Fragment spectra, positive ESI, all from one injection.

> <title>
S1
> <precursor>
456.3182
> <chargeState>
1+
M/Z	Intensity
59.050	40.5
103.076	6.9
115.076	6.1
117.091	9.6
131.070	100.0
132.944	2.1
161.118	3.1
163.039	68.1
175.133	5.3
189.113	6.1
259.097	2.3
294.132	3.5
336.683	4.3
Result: C21H46NO9+; most likely C21H42O9 as [M+NH4]+. No structure assigned. Confidence 0.95. RT = 6.2 min.
Structure candidates for C21H42O9 [M+NH4]+, most likely first: CC(O)COC(C)COC(C)COC(C)COC(C)COC(C)COC(C)C(=O)O (in silico) 15%; CC(O)COC(C)COC(C)COC(C)COC(C)COC(C)COCCC(=O)O 5%; something else 80%
Assigned peaks: 59.050 C3H7O+; 103.076 C5H11O2+; 115.076 C6H11O2+; 117.091 C6H13O2+; 131.070 C6H11O3+; 163.039 C9H7O3+; 175.133 C9H19O3+; 189.113 C9H17O4+

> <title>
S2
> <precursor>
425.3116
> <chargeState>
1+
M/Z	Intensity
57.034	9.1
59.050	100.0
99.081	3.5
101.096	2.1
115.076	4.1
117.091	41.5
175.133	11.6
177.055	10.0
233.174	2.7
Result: Putatively PPG (7) (C21H44O8, [M+H]+): CC(O)COC(C)COC(C)COC(C)COC(C)COC(C)COC(C)CO. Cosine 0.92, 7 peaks. RT = 6.2 min.
Assigned peaks: 57.034 C3H5O+; 59.050 C3H7O+; 99.081 C6H11O+; 115.076 C6H11O2+; 117.091 C6H13O2+; 175.133 C9H19O3+; 233.174 C12H25O4+ loss of C9H20O4

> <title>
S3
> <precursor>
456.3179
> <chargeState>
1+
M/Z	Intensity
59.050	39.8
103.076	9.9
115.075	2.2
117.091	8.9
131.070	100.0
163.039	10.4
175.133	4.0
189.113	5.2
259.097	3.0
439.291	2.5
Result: C21H46NO9+; most likely C21H42O9 as [M+NH4]+. No structure assigned. Likely class: Organooxygen compounds. Confidence 0.99. RT = 6.2 min.
Structure candidates for C21H42O9 [M+NH4]+, most likely first: CC(O)COC(C)COC(C)COC(C)COC(C)COC(C)COC(C)C(=O)O (in silico) 15%; CC(O)COC(C)COC(C)COC(C)COC(C)COC(C)COCCC(=O)O 5%; something else 80%
Assigned peaks: 59.050 C3H7O+; 103.076 C5H11O2+; 117.091 C6H13O2+; 131.070 C6H11O3+; 163.039 C9H7O3+; 189.113 C9H17O4+

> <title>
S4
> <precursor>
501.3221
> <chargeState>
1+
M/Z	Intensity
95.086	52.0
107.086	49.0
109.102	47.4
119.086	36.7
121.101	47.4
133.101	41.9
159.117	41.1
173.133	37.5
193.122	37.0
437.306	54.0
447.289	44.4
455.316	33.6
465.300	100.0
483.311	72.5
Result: Ion formula C30H45O6+; adduct and structure open. Confidence 1.00. RT = 6.3 min.
Assigned peaks: 95.086 C7H11+; 107.086 C8H11+; 109.102 C8H13+; 119.086 C9H11+; 121.101 C9H13+; 133.101 C10H13+; 159.117 C12H15+; 173.133 C13H17+; 193.122 C12H17O2+; 437.306 C29H41O3+ loss of CH2O2 + H2O; 447.289 C30H39O3+ loss of 3 H2O; 455.316 C29H43O4+ loss of CH2O2; 465.300 C30H41O4+ loss of 2 H2O; 483.311 C30H43O5+ loss of H2O

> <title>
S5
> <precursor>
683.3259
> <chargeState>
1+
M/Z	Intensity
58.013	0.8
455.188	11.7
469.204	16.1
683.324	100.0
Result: Ion formula C32H52NaO14+; adduct and structure open. Confidence 0.90. RT = 6.3 min.
Assigned peaks: 469.204 C21H34NaO10+; 683.324 C32H52NaO14+ precursor

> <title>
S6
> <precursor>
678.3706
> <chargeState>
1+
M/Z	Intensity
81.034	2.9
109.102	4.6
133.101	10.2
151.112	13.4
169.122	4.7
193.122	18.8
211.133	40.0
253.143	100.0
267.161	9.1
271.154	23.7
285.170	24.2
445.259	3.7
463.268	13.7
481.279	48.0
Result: C32H56NO14+; most likely C32H52O14 as [M+NH4]+. No structure assigned. Confidence 0.96. RT = 6.3 min.
Assigned peaks: 109.102 C8H13+; 133.101 C10H13+; 151.112 C10H15O+; 169.122 C10H17O2+; 193.122 C12H17O2+; 211.133 C12H19O3+; 253.143 C14H21O4+; 271.154 C14H23O5+; 285.170 C15H25O5+; 481.279 C26H41O8+ loss of C6H15NO6

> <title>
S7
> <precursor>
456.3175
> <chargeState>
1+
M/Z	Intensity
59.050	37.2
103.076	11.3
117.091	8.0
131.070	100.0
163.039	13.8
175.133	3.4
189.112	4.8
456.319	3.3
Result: C21H46NO9+; most likely C21H42O9 as [M+NH4]+. No structure assigned. Likely class: Organooxygen compounds. Confidence 0.99. RT = 6.3 min.
Structure candidates for C21H42O9 [M+NH4]+, most likely first: CC(O)COC(C)COC(C)COC(C)COC(C)COC(C)COC(C)C(=O)O (in silico) 15%; CC(O)COC(C)COC(C)COC(C)COC(C)COC(C)COCCC(=O)O 5%; something else 80%
Assigned peaks: 59.050 C3H7O+; 103.076 C5H11O2+; 117.091 C6H13O2+; 131.070 C6H11O3+; 163.039 C9H7O3+; 189.112 C9H17O4+; 456.319 C21H46NO9+ precursor

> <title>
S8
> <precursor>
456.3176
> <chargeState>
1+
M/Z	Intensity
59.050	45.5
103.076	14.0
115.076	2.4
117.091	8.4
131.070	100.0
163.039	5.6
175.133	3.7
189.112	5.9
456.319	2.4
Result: C21H46NO9+; most likely C21H42O9 as [M+NH4]+. No structure assigned. Confidence 0.99. RT = 6.3 min.
Structure candidates for C21H42O9 [M+NH4]+, most likely first: CC(O)COC(C)COC(C)COC(C)COC(C)COC(C)COC(C)C(=O)O (in silico) 15%; CC(O)COC(C)COC(C)COC(C)COC(C)COC(C)COCCC(=O)O 5%; something else 80%
Assigned peaks: 59.050 C3H7O+; 103.076 C5H11O2+; 117.091 C6H13O2+; 131.070 C6H11O3+; 163.039 C9H7O3+; 189.112 C9H17O4+; 456.319 C21H46NO9+ precursor

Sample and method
Source: Theobroma cacao
MS platform: Orbitrap Fusion
Setting: botanical garden, adult live plants
Material: leaf
Data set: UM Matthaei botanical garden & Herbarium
Keywords: Plant peptides
